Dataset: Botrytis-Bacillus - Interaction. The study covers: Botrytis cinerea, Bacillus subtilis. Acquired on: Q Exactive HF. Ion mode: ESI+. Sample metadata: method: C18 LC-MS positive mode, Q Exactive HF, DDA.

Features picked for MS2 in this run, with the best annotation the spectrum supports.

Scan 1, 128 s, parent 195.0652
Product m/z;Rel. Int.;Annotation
195.0646;28.1;precursor
177.1018;20.5;
177.0730;14.7;
177.0537;17.8;
149.1071;43.3;
149.0597;66.1;C9H9O2+ loss of CH2O2
139.0390;15.0;C7H7O3+ loss of C3H4O
125.0236;100.0;C6H5O3+ loss of C4H6O
121.0651;54.1;C8H9O+ loss of C2H2O3
113.0227;7.0;C5H5O3+ loss of C5H6O
93.0701;15.6;C7H9+
85.0286;14.2;C4H5O2+
81.0338;18.2;C5H5O+
79.0546;6.9;C6H7+
Assignment: Ion formula C10H11O4+; adduct and structure open. (p = 1.00)

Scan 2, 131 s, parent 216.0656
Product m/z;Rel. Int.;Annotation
216.0656;100.0;precursor
188.0703;21.9;C11H10NO2+ loss of CO
187.0623;13.0;C11H9NO2+•
180.0738;5.2;
170.0595;7.8;C11H8NO+ loss of CH2O2
160.0758;17.6;C10H10NO+ loss of C2O2
Assignment: Likely formula C12H9NO3 ([M+H]+, ion C12H10NO3+). (p = 0.91)

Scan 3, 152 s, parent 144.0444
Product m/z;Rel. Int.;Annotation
144.0445;100.0;precursor
134.0601;7.4;
121.0670;3.0;
117.0701;3.6;
116.9726;6.6;
116.0497;25.9;C8H6N+ loss of CO
89.0387;6.3;C7H5+ loss of C2HNO
88.0762;4.9;
73.0289;4.6;
Assignment: Ion formula C9H6NO+; adduct and structure open. (p = 1.00)

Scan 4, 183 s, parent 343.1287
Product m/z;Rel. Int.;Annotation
311.1023;100.0;C17H15N2O4+ loss of CH4O
293.0918;25.2;C17H13N2O3+ loss of CH6O2
283.1075;35.8;C16H15N2O3+ loss of C2H4O2
265.0969;15.3;C16H13N2O2+ loss of C2H6O3
251.0812;13.1;C15H11N2O2+ loss of C3H8O3
Assignment: Likely formula C18H18N2O5 ([M+H]+, ion C18H19N2O5+). (p = 0.89)

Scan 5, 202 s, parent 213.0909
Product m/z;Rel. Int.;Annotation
213.0907;35.0;precursor
195.0806;7.5;C14H11O+ loss of H2O
185.0708;6.6;
167.0854;32.8;C13H11+ loss of CH2O2
157.1009;7.1;C12H13+ loss of C2O2
155.0852;8.3;C12H11+ loss of C2H2O2
152.0613;9.8;
143.0854;8.9;C11H11+ loss of C3H2O2
129.0699;13.7;C10H9+ loss of C4H4O2
121.0285;100.0;C7H5O2+ loss of C7H8
107.0494;14.7;C7H7O+
105.0338;43.8;C7H5O+
91.0546;41.6;C7H7+
81.0340;97.8;C5H5O+
Assignment: Ion formula C14H13O2+; adduct and structure open. (p = 1.00)

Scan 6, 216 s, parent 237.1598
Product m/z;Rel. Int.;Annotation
237.1592;21.1;precursor
223.9099;5.6;
219.1491;100.0;C13H19N2O+ loss of H2O
213.9216;4.2;
191.1542;39.0;C12H19N2+ loss of CH2O2
149.1156;5.6;
135.0919;9.4;C8H11N2+
121.0761;11.6;C7H9N2+
109.0764;9.3;C6H9N2+
Assignment: Likely formula C13H20N2O2 ([M+H]+, ion C13H21N2O2+). (p = 0.93)

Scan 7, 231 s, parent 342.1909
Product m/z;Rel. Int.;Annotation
342.1889;13.7;precursor
324.1788;12.2;
278.1724;6.6;
264.1570;7.8;
252.1593;100.0;C14H22NO3+ loss of C3H6O3
206.1535;14.5;C13H20NO+
196.0969;35.0;C10H14NO3+
168.0845;4.3;
152.1073;6.0;C9H14NO+
86.0965;4.7;C5H12N+
74.0967;5.5;C4H12N+
Assignment: Likely formula C17H27NO6 ([M+H]+, ion C17H28NO6+). (p = 0.88)

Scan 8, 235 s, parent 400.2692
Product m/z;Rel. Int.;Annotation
382.2594;14.5;C21H36NO5+ loss of H2O
295.2266;31.0;C18H31O3+
277.2169;29.2;C18H29O2+
223.2203;39.6;
141.1272;19.9;C9H17O+
106.0502;100.0;C3H8NO3+
99.0810;23.8;C6H11O+
88.0397;17.1;C3H6NO2+
81.0704;13.9;C6H9+
74.0969;23.6;C4H12N+
71.0860;25.0;C5H11+
67.0545;12.5;C5H7+
60.0451;58.7;C2H6NO+
57.0704;10.6;C4H9+
Assignment: Likely formula C21H37NO6 ([M+H]+, ion C21H38NO6+). Class: Carboxylic acids and derivatives. (p = 0.94).
Candidates for C21H37NO6 [M+H]+, with the chance of each: CCCCCC(=O)CCCC(=O)CCCCCCCC(=O)NC(CO)C(=O)O (in silico): 0.09; CCCCCCCCC(=O)C(=O)CCCCCCCC(=O)NC(CO)C(=O)O (in silico): 0.03; none of these: 0.88

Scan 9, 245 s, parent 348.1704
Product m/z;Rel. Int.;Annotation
348.1702;100.0;precursor
330.1614;6.9;C21H20N3O+ loss of H2O
304.1807;29.1;C20H22N3+ loss of CO2
302.1651;47.5;C20H20N3+ loss of CH2O2
288.1133;8.6;C18H14N3O+ loss of C3H8O
261.1255;4.8;C17H15N3+•
260.1188;4.8;C17H14N3+ loss of C4H8O2
259.1095;5.0;
248.1183;6.3;C16H14N3+
247.1100;14.1;C16H13N3+•
234.1147;9.7;C16H14N2+•
221.7605;5.0;
210.0921;10.9;C14H12NO+
182.0968;11.2;C13H12N+
Assignment: Likely formula C21H21N3O2 ([M+H]+, ion C21H22N3O2+). Class: Carboxylic acids and derivatives. (p = 0.89).
Candidates for C21H21N3O2 [M+H]+, with the chance of each: CC(C)C(Nc1cnc(-c2ccccc2)c(-c2ccccc2)n1)C(=O)O (in silico): 0.16; none of these: 0.84

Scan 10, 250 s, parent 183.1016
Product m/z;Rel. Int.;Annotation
147.0802;8.8;C10H11O+ loss of 2 H2O
137.0961;100.0;C9H13O+ loss of CH2O2
121.1011;13.1;
119.0859;27.3;C9H11+ loss of CH2O2 + H2O
113.9638;6.3;
109.1014;90.4;C8H13+ loss of C2H2O3
105.0702;6.4;C8H9+ loss of C2H6O3
95.0857;12.0;C7H11+ loss of C3H4O3
93.0703;39.9;C7H9+ loss of C3H6O3
91.0545;11.5;C7H7+ loss of C3H8O3
81.0703;20.2;C6H9+
81.0340;9.2;C5H5O+
79.0546;15.5;C6H7+
67.0548;64.7;C5H7+
Assignment: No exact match. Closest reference: Azelaic acid, O=C(O)CCCCCCCC(=O)O ([M+H-H2O]+ 171.1016), shifted by +12.0000 (+C). That gives C10H15O3+. Treat the relationship as a lead only.

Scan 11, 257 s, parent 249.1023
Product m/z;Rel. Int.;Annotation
249.1018;100.0;precursor
234.0792;9.2;C15H10N2O+•
221.1071;41.1;C15H13N2+ loss of CO
220.2611;29.1;
220.0999;28.9;C15H12N2+•
219.0919;38.5;C15H11N2+ loss of CH2O
206.0838;15.5;
204.0807;59.9;C15H10N+ loss of CH3NO
161.0963;7.8;
135.0805;20.8;
132.0443;17.1;C8H6NO+
107.0858;14.1;
97.0290;8.7;
69.0343;5.9;C4H5O+
Assignment: Ion formula C16H13N2O+; adduct and structure open. Class: Benzazepines. (p = 1.00)

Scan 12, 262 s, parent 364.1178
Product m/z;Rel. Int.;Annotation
336.1239;4.2;C20H18NO4+ loss of CO
290.1175;14.9;C19H16NO2+ loss of C2H2O3
227.0932;4.0;
226.0866;26.8;C14H12NO2+
180.0799;10.9;
109.0287;100.0;C6H5O2+
81.0341;16.0;C5H5O+
Assignment: Ion formula C21H18NO5+; adduct and structure open. (p = 0.97)

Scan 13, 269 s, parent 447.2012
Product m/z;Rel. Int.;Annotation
303.3334;4.6;
218.8243;10.5;
218.7971;29.6;
133.0649;100.0;C9H9O+
Assignment: Ion formula C24H31O8+; adduct and structure open. (p = 0.91)

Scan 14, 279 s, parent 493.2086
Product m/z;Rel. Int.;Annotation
455.7136;6.9;
409.7677;6.4;
376.1660;100.0;C22H22N3O3+
358.1584;6.2;
309.0872;91.0;C17H13N2O4+
281.0919;56.2;C16H13N2O3+
263.0817;73.6;C16H11N2O2+
143.9453;4.9;
110.0987;5.3;
Assignment: Likely formula C26H28N4O6 ([M+H]+, ion C26H29N4O6+). (p = 0.97)

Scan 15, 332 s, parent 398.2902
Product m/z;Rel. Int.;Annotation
380.2776;11.9;
273.2472;4.7;
135.1165;6.4;C10H15+
120.0657;100.0;C4H10NO3+
109.1014;9.0;C8H13+
102.0553;45.4;C4H8NO2+
95.0856;10.2;C7H11+
81.0699;9.5;C6H9+
74.0969;7.7;C4H12N+
74.0606;61.2;C3H8NO+
67.0548;10.8;C5H7+
56.0501;20.4;C3H6N+
Assignment: Likely formula C22H39NO5 ([M+H]+, ion C22H40NO5+). Class: Carboxylic acids and derivatives. (p = 0.81)

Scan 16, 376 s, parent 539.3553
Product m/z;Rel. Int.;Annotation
507.3256;9.7;
381.2969;54.2;
304.2243;6.3;
303.3418;18.6;
275.0065;5.8;
181.0472;100.0;C7H10NaO4+
92.0580;5.4;
86.0967;7.4;
Assignment: Ion formula C28H52NaO8+; adduct and structure open. (p = 0.94)

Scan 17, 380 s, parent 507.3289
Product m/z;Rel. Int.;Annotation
507.3290;100.0;precursor
477.3196;16.6;C26H46NaO6+ loss of CH2O
459.3073;2.8;
425.2160;1.2;
382.8474;1.1;
381.2981;2.6;C21H42NaO4+
221.2329;4.3;
221.2058;2.4;
167.0312;12.8;C6H8NaO4+
78.9765;1.0;
76.8885;1.0;
57.0706;1.3;C4H9+
Assignment: Likely formula C27H48O7 ([M+Na]+, ion C27H48NaO7+). (p = 0.95)
